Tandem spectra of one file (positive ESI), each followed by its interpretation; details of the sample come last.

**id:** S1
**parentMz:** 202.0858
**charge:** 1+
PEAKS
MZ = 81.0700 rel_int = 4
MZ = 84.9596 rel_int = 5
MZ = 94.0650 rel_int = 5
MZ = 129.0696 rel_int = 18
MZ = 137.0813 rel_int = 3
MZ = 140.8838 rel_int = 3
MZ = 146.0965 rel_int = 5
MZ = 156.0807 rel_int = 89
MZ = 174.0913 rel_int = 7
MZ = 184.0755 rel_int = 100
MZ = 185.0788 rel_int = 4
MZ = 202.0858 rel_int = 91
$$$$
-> Fragments: 184.0755 C12H10NO+, 156.0807 C11H10N+, 129.0696 C10H9+. Formula C12H11NO2 ([M+H]+), rings plus double bonds: 8. No structure assigned. Eluted at 122 s.

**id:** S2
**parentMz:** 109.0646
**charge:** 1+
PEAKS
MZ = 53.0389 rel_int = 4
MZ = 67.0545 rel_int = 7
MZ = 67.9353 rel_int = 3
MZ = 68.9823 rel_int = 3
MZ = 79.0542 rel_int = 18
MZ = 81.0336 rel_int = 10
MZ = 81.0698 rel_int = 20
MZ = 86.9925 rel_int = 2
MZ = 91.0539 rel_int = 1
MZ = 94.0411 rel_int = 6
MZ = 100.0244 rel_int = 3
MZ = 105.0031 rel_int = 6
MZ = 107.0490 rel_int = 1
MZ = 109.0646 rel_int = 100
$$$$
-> Fragments: 81.0698 C6H9+, 81.0336 C5H5O+, 79.0542 C6H7+, 67.0545 C5H7+. C7H9O+; most likely C7H8O as [M+H]+. No structure assigned. (p = 0.82). Eluted at 115 s.

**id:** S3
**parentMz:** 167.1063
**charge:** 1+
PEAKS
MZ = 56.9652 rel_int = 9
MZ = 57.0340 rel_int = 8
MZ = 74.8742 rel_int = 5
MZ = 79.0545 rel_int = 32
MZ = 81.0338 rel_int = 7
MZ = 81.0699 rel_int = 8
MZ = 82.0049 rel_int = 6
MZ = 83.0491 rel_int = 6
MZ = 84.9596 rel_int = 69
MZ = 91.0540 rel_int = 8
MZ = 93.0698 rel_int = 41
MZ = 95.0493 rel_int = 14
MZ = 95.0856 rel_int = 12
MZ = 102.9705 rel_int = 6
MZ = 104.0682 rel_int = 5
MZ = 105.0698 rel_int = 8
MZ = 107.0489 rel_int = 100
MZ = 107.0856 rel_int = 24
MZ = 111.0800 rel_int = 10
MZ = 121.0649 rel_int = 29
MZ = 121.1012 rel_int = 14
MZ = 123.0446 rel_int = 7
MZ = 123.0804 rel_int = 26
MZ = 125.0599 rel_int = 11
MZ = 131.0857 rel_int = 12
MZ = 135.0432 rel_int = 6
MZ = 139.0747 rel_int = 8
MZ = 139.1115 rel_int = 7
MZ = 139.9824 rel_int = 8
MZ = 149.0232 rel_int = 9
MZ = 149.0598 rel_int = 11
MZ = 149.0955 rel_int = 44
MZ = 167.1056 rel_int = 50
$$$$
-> Peaks explained: 149.0955 C10H13O+, 107.0489 C7H7O+, 93.0698 C7H9+, 79.0545 C6H7+. The ion is C10H15O2+. (p = 1.00). Eluted at 126 s.
Ranked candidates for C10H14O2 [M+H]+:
- Idramantone, O=C1C2CC3CC1CC(O)(C3)C2: 0.22
- other: 0.78

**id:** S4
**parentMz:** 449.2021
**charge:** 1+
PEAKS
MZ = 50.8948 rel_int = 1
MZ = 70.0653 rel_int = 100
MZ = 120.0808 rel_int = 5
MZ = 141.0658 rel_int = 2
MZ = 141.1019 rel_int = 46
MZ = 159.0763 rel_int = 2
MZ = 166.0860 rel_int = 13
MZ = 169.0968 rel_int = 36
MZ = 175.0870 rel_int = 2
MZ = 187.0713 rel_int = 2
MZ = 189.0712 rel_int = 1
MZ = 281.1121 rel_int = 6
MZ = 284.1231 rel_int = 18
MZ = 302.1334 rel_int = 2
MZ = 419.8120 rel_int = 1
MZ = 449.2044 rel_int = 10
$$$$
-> Main product ions: 169.0968 C8H13N2O2+, 141.1019 C7H13N2O+, 70.0653 C4H8N+. C21H29N4O7+; most likely C21H28N4O7 as [M+H]+. No structure assigned. Class: Polypeptides. (p = 1.00). Eluted at 127 s.
Ranked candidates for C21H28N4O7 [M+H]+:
- CC(NC(=O)C1CCCN1)C(=O)NC(CC(=O)O)C(=O)NC(Cc1ccccc1)C(=O)O (in silico): 0.15
- CC(N)C(=O)N1CCCC1C(=O)NC(CC(=O)O)C(=O)NC(Cc1ccccc1)C(=O)O (in silico): 0.09
- other: 0.76

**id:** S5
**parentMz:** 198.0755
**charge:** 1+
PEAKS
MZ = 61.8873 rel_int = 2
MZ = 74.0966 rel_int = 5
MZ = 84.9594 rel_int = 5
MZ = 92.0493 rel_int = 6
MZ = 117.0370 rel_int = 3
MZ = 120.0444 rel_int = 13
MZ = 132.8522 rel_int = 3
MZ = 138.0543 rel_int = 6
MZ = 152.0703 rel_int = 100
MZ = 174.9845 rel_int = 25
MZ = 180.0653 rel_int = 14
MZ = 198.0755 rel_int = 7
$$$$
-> C9H12NO4+; most likely C9H11NO4 as [M+H]+. No structure assigned. (p = 0.93). Eluted at 111 s.

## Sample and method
Sample origin: Mus musculus
Mass spectrometer: Q Exactive
Preparation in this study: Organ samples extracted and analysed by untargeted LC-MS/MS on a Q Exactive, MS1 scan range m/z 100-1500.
Sex: female
Dataset: ABX 3D Mouse Plates 22-28
Keywords: 3DMouse
